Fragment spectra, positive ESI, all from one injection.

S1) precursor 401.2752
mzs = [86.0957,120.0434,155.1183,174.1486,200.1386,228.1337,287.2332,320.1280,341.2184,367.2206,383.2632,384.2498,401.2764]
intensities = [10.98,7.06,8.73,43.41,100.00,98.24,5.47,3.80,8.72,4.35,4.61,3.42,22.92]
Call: Ion C19H37N4O5+, likely [M+H]+ of C19H36N4O5; structure open. Likely class: Polypeptides. (p = 0.95). Observed at 365 s.
Annotated peaks: m/z 86.0957 C5H12N+; m/z 120.0434 C7H6NO+; m/z 155.1183 C8H15N2O+; m/z 174.1486 C9H20NO2+; m/z 200.1386 C9H18N3O2+; m/z 228.1337 C10H18N3O3+; m/z 287.2332 C15H31N2O3+; m/z 341.2184 C16H29N4O4+ loss of C3H8O; m/z 383.2632 C19H35N4O4+ loss of H2O; m/z 401.2764 C19H37N4O5+ (precursor)

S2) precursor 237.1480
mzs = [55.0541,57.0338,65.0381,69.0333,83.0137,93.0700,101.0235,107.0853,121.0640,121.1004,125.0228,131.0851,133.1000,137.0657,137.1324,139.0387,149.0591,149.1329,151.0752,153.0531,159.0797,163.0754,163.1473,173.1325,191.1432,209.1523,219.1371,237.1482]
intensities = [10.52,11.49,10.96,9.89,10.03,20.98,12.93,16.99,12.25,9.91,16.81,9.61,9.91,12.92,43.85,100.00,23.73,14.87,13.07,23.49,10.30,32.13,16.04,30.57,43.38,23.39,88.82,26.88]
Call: Composition C14H21O3+; not identified further. (p = 0.99). Observed at 376 s.
Annotated peaks: m/z 55.0541 C4H7+; m/z 57.0338 C3H5O+; m/z 65.0381 C5H5+; m/z 69.0333 C4H5O+; m/z 93.0700 C7H9+; m/z 101.0235 C4H5O3+; m/z 107.0853 C8H11+; m/z 121.0640 C8H9O+; m/z 121.1004 C9H13+; m/z 125.0228 C6H5O3+; m/z 131.0851 C10H11+; m/z 133.1000 C10H13+; m/z 137.1324 C10H17+; m/z 139.0387 C7H7O3+ loss of C7H14; m/z 149.0591 C9H9O2+ loss of C5H12O; m/z 149.1329 C11H17+ loss of C3H4O3; m/z 151.0752 C9H11O2+ loss of C5H10O; m/z 159.0797 C11H11O+ loss of C3H10O2; m/z 163.0754 C10H11O2+ loss of C4H10O; m/z 163.1473 C12H19+ loss of C2H2O3; m/z 173.1325 C13H17+ loss of CH2O2 + H2O; m/z 191.1432 C13H19O+ loss of CH2O2; m/z 209.1523 C13H21O2+ loss of CO; m/z 219.1371 C14H19O2+ loss of H2O; m/z 237.1482 C14H21O3+ (precursor)

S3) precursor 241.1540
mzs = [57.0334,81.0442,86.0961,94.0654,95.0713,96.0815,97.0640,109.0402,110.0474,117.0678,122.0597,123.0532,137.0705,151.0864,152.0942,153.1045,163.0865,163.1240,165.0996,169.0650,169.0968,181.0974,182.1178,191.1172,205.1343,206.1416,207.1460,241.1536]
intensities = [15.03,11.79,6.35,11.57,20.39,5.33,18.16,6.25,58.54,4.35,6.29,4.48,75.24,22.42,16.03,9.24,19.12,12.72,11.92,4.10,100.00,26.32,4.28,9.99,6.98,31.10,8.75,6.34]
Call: Ion C12H21N2O3+, likely [M+H]+ of C12H20N2O3; structure open. (p = 0.93). Observed at 380 s.
Structure candidates for C12H20N2O3 [M+H]+, most likely first: Neohydroxyaspergillic Acid, CC(C)Cc1ncc(C(O)C(C)C)n(O)c1=O, p=19%; CCC(C)(O)c1cnc(CC(C)C)c(=O)n1O, p=16%; other, p=65%
Annotated peaks: m/z 57.0334 C3H5O+; m/z 81.0442 C4H5N2+; m/z 86.0961 C5H12N+; m/z 94.0654 C6H8N+; m/z 96.0815 C6H10N+; m/z 97.0640 C6H9O+; m/z 109.0402 C5H5N2O+; m/z 110.0474 C5H6N2O+•; m/z 122.0597 C7H8NO+; m/z 137.0705 C7H9N2O+; m/z 151.0864 C8H11N2O+ loss of C4H10O2; m/z 152.0942 C8H12N2O+•; m/z 163.0865 C9H11N2O+ loss of C3H10O2; m/z 169.0968 C8H13N2O2+ loss of C4H8O; m/z 181.0974 C9H13N2O2+ loss of C3H8O; m/z 182.1178 C10H16NO2+ loss of C2H5NO; m/z 191.1172 C11H15N2O+ loss of CH6O2; m/z 206.1416 C12H18N2O+•; m/z 241.1536 C12H21N2O3+ (precursor)

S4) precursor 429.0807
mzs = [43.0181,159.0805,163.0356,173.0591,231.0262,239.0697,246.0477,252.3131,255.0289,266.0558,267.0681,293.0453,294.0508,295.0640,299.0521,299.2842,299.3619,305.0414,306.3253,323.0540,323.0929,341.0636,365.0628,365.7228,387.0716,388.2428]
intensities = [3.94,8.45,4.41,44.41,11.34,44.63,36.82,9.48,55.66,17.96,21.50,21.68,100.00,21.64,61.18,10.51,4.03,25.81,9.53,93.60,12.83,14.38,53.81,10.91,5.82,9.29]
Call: Composition C21H17O10+; not identified further. (p = 0.92). Observed at 385 s.
Annotated peaks: m/z 159.0805 C11H11O+; m/z 173.0591 C11H9O2+; m/z 239.0697 C15H11O3+; m/z 266.0558 C16H10O4+•; m/z 293.0453 C17H9O5+; m/z 294.0508 C17H10O5+•; m/z 323.0540 C18H11O6+; m/z 341.0636 C18H13O7+ loss of C3H4O3; m/z 365.0628 C20H13O7+ loss of CH2O2 + H2O; m/z 387.0716 C19H15O9+ loss of C2H2O

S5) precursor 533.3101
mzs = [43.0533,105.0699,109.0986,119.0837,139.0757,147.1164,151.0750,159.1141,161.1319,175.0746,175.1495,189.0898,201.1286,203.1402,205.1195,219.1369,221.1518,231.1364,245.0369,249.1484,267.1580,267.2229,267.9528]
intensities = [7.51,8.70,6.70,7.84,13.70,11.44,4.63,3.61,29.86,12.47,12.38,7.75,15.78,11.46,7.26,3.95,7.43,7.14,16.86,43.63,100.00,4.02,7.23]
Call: Composition C30H45O8+; not identified further. (p = 0.98). Observed at 389 s.
Annotated peaks: m/z 43.0533 C3H7+; m/z 105.0699 C8H9+; m/z 139.0757 C8H11O2+; m/z 147.1164 C11H15+; m/z 151.0750 C9H11O2+; m/z 161.1319 C12H17+; m/z 175.0746 C11H11O2+; m/z 189.0898 C12H13O2+; m/z 231.1364 C15H19O2+; m/z 249.1484 C15H21O3+; m/z 267.1580 C15H23O4+

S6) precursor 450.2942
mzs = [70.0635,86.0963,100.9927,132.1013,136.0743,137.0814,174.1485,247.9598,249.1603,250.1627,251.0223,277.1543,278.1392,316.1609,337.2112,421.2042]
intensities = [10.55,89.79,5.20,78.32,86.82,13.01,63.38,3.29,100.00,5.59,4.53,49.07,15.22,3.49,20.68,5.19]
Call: No annotation. Observed at 407 s.

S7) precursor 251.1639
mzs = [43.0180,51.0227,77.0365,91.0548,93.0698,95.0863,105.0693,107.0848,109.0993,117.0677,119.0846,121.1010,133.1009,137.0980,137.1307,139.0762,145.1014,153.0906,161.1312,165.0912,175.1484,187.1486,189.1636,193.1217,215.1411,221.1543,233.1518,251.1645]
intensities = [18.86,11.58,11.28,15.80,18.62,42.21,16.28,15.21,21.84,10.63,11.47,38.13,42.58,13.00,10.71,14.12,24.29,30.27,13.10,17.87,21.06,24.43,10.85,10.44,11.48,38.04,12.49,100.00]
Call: Ion C15H23O3+, likely [M+H]+ of C15H22O3; structure open. (p = 0.93). Observed at 413 s.
Annotated peaks: m/z 43.0180 C2H3O+; m/z 51.0227 C4H3+; m/z 91.0548 C7H7+; m/z 93.0698 C7H9+; m/z 105.0693 C8H9+; m/z 107.0848 C8H11+; m/z 119.0846 C9H11+; m/z 121.1010 C9H13+; m/z 133.1009 C10H13+; m/z 145.1014 C11H13+; m/z 153.0906 C9H13O2+ loss of C6H10O; m/z 161.1312 C12H17+ loss of C3H6O3; m/z 165.0912 C10H13O2+ loss of C5H10O; m/z 175.1484 C13H19+ loss of C2H4O3; m/z 187.1486 C14H19+ loss of CH2O2 + H2O; m/z 189.1636 C14H21+ loss of CH2O3; m/z 193.1217 C12H17O2+ loss of C3H6O; m/z 221.1543 C14H21O2+ loss of CH2O; m/z 233.1518 C15H21O2+ loss of H2O; m/z 251.1645 C15H23O3+ (precursor)

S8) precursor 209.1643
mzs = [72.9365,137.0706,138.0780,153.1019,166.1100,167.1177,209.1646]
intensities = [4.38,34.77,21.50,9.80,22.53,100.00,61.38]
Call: Ion C12H21N2O+, likely [M+H]+ of C12H20N2O; structure open. (p = 0.98). Observed at 440 s.
Structure candidates for C12H20N2O [M+H]+, most likely first: Deoxyaspergillic acid, CCC(C)c1cnc(CC(C)C)c(=O)[nH]1, p=33%; Flavacol, CC(C)Cc1cnc(CC(C)C)c(=O)[nH]1, p=19%; 3,6-Di-sec-butyl-2(1H)-pyrazinone, CCC(C)c1cnc(C(C)CC)c(=O)[nH]1, p=5%; other, p=43%
Annotated peaks: m/z 137.0706 C7H9N2O+ loss of C5H12; m/z 138.0780 C7H10N2O+•; m/z 153.1019 C8H13N2O+ loss of C4H8; m/z 166.1100 C9H14N2O+•; m/z 167.1177 C9H15N2O+ loss of C3H6; m/z 209.1646 C12H21N2O+ (precursor)

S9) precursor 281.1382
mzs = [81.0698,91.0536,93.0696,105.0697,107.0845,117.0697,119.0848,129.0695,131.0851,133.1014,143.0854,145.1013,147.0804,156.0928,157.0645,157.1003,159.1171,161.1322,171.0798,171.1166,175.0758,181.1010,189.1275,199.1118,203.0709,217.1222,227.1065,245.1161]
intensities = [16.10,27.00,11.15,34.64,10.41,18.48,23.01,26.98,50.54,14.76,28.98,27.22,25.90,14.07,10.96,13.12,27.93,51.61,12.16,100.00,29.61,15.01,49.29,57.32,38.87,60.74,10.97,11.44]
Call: Ion C15H21O5+, likely [M+H]+ of C15H20O5; structure open. (p = 0.93). Observed at 441 s.
Structure candidates for C15H20O5 [M+H]+, most likely first: Koningic acid, CC(C)C1CCC2(CO2)C2C(=O)OCC(C(=O)O)=CC12, p=25%; CC(C)C1CCC2=C(C(=O)OC2)C1C=C(CO)C(=O)O, p=15%; aspergilloid C, CC(C)C1CCC(C(=O)O)C2C(=O)CC(C(=O)O)=CC12, p=5%; other, p=55%
Annotated peaks: m/z 81.0698 C6H9+; m/z 91.0536 C7H7+; m/z 93.0696 C7H9+; m/z 105.0697 C8H9+; m/z 107.0845 C8H11+; m/z 117.0697 C9H9+; m/z 119.0848 C9H11+; m/z 129.0695 C10H9+; m/z 131.0851 C10H11+; m/z 133.1014 C10H13+; m/z 143.0854 C11H11+; m/z 145.1013 C11H13+; m/z 147.0804 C10H11O+; m/z 156.0928 C12H12+•; m/z 157.1003 C12H13+; m/z 159.1171 C12H15+; m/z 161.1322 C12H17+; m/z 171.0798 C12H11O+; m/z 171.1166 C13H15+; m/z 175.0758 C11H11O2+; m/z 181.1010 C14H13+; m/z 189.1275 C13H17O+ loss of C2H4O4; m/z 199.1118 C14H15O+ loss of CH6O4; m/z 203.0709 C12H11O3+ loss of C3H10O2; m/z 217.1222 C14H17O2+ loss of CH2O2 + H2O; m/z 227.1065 C15H15O2+ loss of 3 H2O; m/z 245.1161 C15H17O3+ loss of 2 H2O

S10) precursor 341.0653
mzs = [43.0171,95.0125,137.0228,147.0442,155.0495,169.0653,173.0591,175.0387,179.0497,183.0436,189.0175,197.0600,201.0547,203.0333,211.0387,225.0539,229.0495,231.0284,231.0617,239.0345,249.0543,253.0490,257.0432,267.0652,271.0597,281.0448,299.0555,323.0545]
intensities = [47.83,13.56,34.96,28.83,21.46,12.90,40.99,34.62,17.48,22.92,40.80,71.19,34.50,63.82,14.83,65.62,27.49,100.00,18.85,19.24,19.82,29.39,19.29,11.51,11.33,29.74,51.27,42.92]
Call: Composition C18H13O7+; not identified further. (p = 1.00). Observed at 446 s.
Annotated peaks: m/z 43.0171 C2H3O+; m/z 95.0125 C5H3O2+; m/z 137.0228 C7H5O3+; m/z 147.0442 C9H7O2+; m/z 155.0495 C11H7O+; m/z 169.0653 C12H9O+; m/z 173.0591 C11H9O2+; m/z 175.0387 C10H7O3+; m/z 179.0497 C13H7O+; m/z 183.0436 C12H7O2+; m/z 197.0600 C13H9O2+; m/z 201.0547 C12H9O3+; m/z 203.0333 C11H7O4+; m/z 211.0387 C13H7O3+; m/z 225.0539 C14H9O3+; m/z 229.0495 C13H9O4+; m/z 231.0284 C12H7O5+; m/z 249.0543 C16H9O3+ loss of C2H4O4; m/z 253.0490 C15H9O4+ loss of C3H4O3; m/z 257.0432 C14H9O5+ loss of C4H4O2; m/z 267.0652 C16H11O4+ loss of C2H2O3; m/z 271.0597 C15H11O5+ loss of C3H2O2; m/z 281.0448 C16H9O5+ loss of C2H4O2; m/z 299.0555 C16H11O6+ loss of C2H2O; m/z 323.0545 C18H11O6+ loss of H2O

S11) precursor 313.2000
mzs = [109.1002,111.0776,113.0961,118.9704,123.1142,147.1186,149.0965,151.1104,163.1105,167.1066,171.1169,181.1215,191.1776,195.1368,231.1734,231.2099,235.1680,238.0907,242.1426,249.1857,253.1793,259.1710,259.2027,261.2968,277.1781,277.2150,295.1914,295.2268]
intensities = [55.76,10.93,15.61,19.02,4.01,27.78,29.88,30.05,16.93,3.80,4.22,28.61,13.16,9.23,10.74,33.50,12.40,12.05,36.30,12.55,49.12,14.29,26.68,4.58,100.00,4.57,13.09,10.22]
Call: Composition C17H29O5+; not identified further. (p = 0.94). Observed at 465 s.
Annotated peaks: m/z 109.1002 C8H13+; m/z 113.0961 C7H13O+; m/z 149.0965 C10H13O+; m/z 151.1104 C10H15O+; m/z 163.1105 C11H15O+; m/z 171.1169 C13H15+; m/z 181.1215 C11H17O2+; m/z 195.1368 C12H19O2+; m/z 231.1734 C16H23O+ loss of CH6O4; m/z 235.1680 C15H23O2+ loss of C2H6O3; m/z 249.1857 C16H25O2+ loss of CH2O2 + H2O; m/z 253.1793 C15H25O3+ loss of C2H4O2; m/z 277.1781 C17H25O3+ loss of 2 H2O

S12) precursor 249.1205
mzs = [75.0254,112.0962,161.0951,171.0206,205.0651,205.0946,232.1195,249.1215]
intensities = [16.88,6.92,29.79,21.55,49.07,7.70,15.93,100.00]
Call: Not annotated. Observed at 469 s.

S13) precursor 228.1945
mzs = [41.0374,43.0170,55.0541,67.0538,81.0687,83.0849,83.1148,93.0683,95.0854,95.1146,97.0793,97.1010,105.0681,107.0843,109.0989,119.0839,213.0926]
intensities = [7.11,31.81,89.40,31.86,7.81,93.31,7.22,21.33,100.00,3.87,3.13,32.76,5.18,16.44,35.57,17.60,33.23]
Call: Composition C13H26NO2+; not identified further. (p = 0.98). Observed at 483 s.
Annotated peaks: m/z 43.0170 C2H3O+; m/z 55.0541 C4H7+; m/z 67.0538 C5H7+; m/z 83.0849 C6H11+; m/z 95.0854 C7H11+; m/z 97.1010 C7H13+; m/z 107.0843 C8H11+

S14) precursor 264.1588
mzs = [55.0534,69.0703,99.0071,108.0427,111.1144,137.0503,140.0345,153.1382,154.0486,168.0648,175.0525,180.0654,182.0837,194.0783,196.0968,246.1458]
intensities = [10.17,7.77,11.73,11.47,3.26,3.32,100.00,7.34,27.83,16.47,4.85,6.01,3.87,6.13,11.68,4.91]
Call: Ion C15H22NO3+, likely [M+H]+ of C15H21NO3; structure open. (p = 0.94). Observed at 503 s.
Structure candidates for C15H21NO3 [M+H]+, most likely first: Pyridoxatin, C=CC1CC(C)CC(C)C1c1c(O)ccn(O)c1=O, p=38%; CC1CCC2C(C1)c1c(ccn(O)c1=O)OC2(C)C, p=11%; C=C(C)C1CCC(C)CC1c1c(O)ccn(O)c1=O, p=7%; CC1CC(C)C2c3c(ccn(O)c3=O)OC(C)C2C1 (in silico), p=5%; other, p=39%
Annotated peaks: m/z 55.0534 C4H7+; m/z 69.0703 C5H9+; m/z 99.0071 C4H3O3+; m/z 140.0345 C6H6NO3+; m/z 154.0486 C7H8NO3+; m/z 168.0648 C8H10NO3+ loss of C7H12; m/z 180.0654 C9H10NO3+ loss of C6H12; m/z 196.0968 C10H14NO3+ loss of C5H8

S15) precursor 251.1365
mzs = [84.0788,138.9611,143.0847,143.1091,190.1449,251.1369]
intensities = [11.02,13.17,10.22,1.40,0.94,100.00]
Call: Not annotated. Observed at 508 s.

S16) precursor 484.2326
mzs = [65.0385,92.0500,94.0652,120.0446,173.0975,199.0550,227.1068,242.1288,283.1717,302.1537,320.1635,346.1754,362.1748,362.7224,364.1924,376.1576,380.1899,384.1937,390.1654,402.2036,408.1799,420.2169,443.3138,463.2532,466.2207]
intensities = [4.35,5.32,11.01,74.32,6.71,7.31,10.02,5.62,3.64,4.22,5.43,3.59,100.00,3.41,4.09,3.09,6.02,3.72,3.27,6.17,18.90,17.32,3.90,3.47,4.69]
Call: Composition C27H34NO7+; not identified further. Likely class: Steroids and steroid derivatives. (p = 0.90). Observed at 511 s.
Structure candidates for C27H33NO7 [M+H]+, most likely first: CC1(C)OC23CCC4(C)C(O)(CCC(CC(=O)c5ccccc5N)C4(C)C(=O)O)C2=CC(=O)C1O3, p=21%; other, p=79%
Annotated peaks: m/z 65.0385 C5H5+; m/z 92.0500 C6H6N+; m/z 94.0652 C6H8N+; m/z 120.0446 C7H6NO+; m/z 227.1068 C15H15O2+; m/z 302.1537 C21H20NO+; m/z 320.1635 C21H22NO2+; m/z 362.1748 C23H24NO3+; m/z 408.1799 C24H26NO5+ loss of C3H8O2; m/z 420.2169 C26H30NO4+ loss of CH2O2 + H2O; m/z 466.2207 C27H32NO6+ loss of H2O

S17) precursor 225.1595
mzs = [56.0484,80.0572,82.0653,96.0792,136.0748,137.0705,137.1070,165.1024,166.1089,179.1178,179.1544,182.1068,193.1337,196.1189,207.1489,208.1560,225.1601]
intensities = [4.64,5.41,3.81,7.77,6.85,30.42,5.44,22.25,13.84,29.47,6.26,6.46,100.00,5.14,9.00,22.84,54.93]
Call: Composition C12H21N2O2+; not identified further. (p = 1.00). Observed at 526 s.
Annotated peaks: m/z 56.0484 C3H6N+; m/z 136.0748 C8H10NO+ loss of C4H11NO; m/z 137.0705 C7H9N2O+ loss of C5H12O; m/z 137.1070 C8H13N2+ loss of C4H8O2; m/z 165.1024 C9H13N2O+ loss of C3H8O; m/z 166.1089 C9H14N2O+•; m/z 179.1178 C10H15N2O+ loss of C2H6O; m/z 179.1544 C11H19N2+ loss of CH2O2; m/z 193.1337 C11H17N2O+ loss of CH4O; m/z 207.1489 C12H19N2O+ loss of H2O; m/z 208.1560 C12H20N2O+•; m/z 225.1601 C12H21N2O2+ (precursor)

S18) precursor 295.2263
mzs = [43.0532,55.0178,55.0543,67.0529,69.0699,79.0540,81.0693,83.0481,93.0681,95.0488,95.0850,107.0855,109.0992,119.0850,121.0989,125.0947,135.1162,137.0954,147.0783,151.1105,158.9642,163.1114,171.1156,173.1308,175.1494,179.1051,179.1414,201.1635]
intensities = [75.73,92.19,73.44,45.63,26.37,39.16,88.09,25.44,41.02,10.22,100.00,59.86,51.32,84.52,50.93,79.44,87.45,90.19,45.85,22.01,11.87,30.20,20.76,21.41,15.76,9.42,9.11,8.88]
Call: Composition C18H31O3+; not identified further. (p = 1.00). Observed at 538 s.
Annotated peaks: m/z 43.0532 C3H7+; m/z 55.0178 C3H3O+; m/z 55.0543 C4H7+; m/z 69.0699 C5H9+; m/z 79.0540 C6H7+; m/z 81.0693 C6H9+; m/z 83.0481 C5H7O+; m/z 95.0488 C6H7O+; m/z 95.0850 C7H11+; m/z 107.0855 C8H11+; m/z 119.0850 C9H11+; m/z 135.1162 C10H15+; m/z 137.0954 C9H13O+; m/z 151.1105 C10H15O+; m/z 163.1114 C11H15O+; m/z 201.1635 C15H21+ loss of C3H10O3

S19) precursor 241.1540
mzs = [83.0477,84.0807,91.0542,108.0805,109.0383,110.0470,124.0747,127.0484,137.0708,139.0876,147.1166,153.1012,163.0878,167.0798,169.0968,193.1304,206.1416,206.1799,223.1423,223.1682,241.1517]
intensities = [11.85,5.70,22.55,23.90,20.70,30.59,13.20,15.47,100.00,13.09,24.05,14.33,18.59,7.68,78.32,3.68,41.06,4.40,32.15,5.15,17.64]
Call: Ion C12H21N2O3+, likely [M+H]+ of C12H20N2O3; structure open. (p = 0.79). Observed at 549 s.
Structure candidates for C12H20N2O3 [M+H]+, most likely first: Neohydroxyaspergillic Acid, CC(C)Cc1ncc(C(O)C(C)C)n(O)c1=O, p=38%; CC(C)Cc1ncc(C(O)C(C)C)[n+]([O-])c1O, p=7%; CCC(C)c1cnc(C(O)C(C)C)c(=O)n1O (in silico), p=3%; other, p=52%
Annotated peaks: m/z 84.0807 C5H10N+; m/z 91.0542 C7H7+; m/z 108.0805 C7H10N+; m/z 110.0470 C5H6N2O+•; m/z 124.0747 C7H10NO+; m/z 137.0708 C7H9N2O+; m/z 147.1166 C11H15+ loss of CH6N2O3; m/z 153.1012 C8H13N2O+ loss of C4H8O2; m/z 169.0968 C8H13N2O2+ loss of C4H8O; m/z 206.1416 C12H18N2O+•; m/z 241.1517 C12H21N2O3+ (precursor)

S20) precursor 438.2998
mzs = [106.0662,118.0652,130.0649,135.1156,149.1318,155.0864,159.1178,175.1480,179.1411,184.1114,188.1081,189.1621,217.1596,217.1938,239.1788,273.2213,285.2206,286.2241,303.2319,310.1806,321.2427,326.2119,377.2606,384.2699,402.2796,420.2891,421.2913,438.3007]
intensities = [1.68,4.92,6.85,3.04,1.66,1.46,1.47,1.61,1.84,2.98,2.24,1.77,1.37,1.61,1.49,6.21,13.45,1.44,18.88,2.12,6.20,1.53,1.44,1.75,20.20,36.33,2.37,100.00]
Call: Ion C28H40NO3+, likely [M+H]+ of C28H39NO3; structure open. Likely class: Prenol lipids. (p = 0.94). Observed at 552 s.
Annotated peaks: m/z 118.0652 C8H8N+; m/z 130.0649 C9H8N+; m/z 135.1156 C10H15+; m/z 149.1318 C11H17+; m/z 175.1480 C13H19+; m/z 184.1114 C13H14N+; m/z 217.1938 C16H25+; m/z 239.1788 C18H23+; m/z 273.2213 C19H29O+; m/z 285.2206 C20H29O+; m/z 303.2319 C20H31O2+; m/z 310.1806 C20H24NO2+; m/z 321.2427 C20H33O3+; m/z 326.2119 C21H28NO2+; m/z 384.2699 C28H34N+ loss of 3 H2O; m/z 402.2796 C28H36NO+ loss of 2 H2O; m/z 420.2891 C28H38NO2+ loss of H2O; m/z 438.3007 C28H40NO3+ (precursor)

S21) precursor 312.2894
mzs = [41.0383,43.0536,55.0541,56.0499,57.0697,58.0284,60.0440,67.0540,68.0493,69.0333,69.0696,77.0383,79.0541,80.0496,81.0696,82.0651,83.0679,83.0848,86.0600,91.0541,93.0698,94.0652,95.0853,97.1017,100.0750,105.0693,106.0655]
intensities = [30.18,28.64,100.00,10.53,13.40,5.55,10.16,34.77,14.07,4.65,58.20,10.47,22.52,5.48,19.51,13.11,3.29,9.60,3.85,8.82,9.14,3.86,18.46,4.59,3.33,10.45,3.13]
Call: Ion C19H38NO2+, likely [M+H]+ of C19H37NO2; structure open. (p = 0.93). Observed at 574 s.
Annotated peaks: m/z 41.0383 C3H5+; m/z 43.0536 C3H7+; m/z 55.0541 C4H7+; m/z 56.0499 C3H6N+; m/z 57.0697 C4H9+; m/z 58.0284 C2H4NO+; m/z 60.0440 C2H6NO+; m/z 67.0540 C5H7+; m/z 68.0493 C4H6N+; m/z 69.0333 C4H5O+; m/z 69.0696 C5H9+; m/z 77.0383 C6H5+; m/z 79.0541 C6H7+; m/z 80.0496 C5H6N+; m/z 81.0696 C6H9+; m/z 82.0651 C5H8N+; m/z 83.0848 C6H11+; m/z 91.0541 C7H7+; m/z 93.0698 C7H9+; m/z 95.0853 C7H11+; m/z 97.1017 C7H13+; m/z 105.0693 C8H9+

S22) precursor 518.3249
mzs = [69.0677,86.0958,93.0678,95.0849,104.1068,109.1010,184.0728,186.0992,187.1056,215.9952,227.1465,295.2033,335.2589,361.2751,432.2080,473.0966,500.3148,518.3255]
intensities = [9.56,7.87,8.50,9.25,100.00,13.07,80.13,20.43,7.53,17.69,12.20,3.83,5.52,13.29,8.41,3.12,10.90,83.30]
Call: Level 3: LPC 18:3 | C26H48NO7P | [M+H]+. Observed at 596 s.
Annotated peaks: m/z 86.0958 C5H12N+; m/z 95.0849 C7H11+; m/z 104.1068 C5H14NO+; m/z 109.1010 C8H13+; m/z 184.0728 C5H15NO4P+; m/z 335.2589 C21H35O3+; m/z 500.3148 C26H47NO6P+ loss of H2O; m/z 518.3255 C26H49NO7P+ (precursor)

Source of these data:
Organism: Aspergillus section Flavi
Instrument: Agilent Quadrupole Time-of-Flight LC/MS
Preparation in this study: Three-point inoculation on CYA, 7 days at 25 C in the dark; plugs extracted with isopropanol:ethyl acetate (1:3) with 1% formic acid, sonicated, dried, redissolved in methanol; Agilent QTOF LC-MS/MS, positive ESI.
Material: agar culture plugs
Medium: Czapek yeast agar (CYA)
Time: 7 days
Extract: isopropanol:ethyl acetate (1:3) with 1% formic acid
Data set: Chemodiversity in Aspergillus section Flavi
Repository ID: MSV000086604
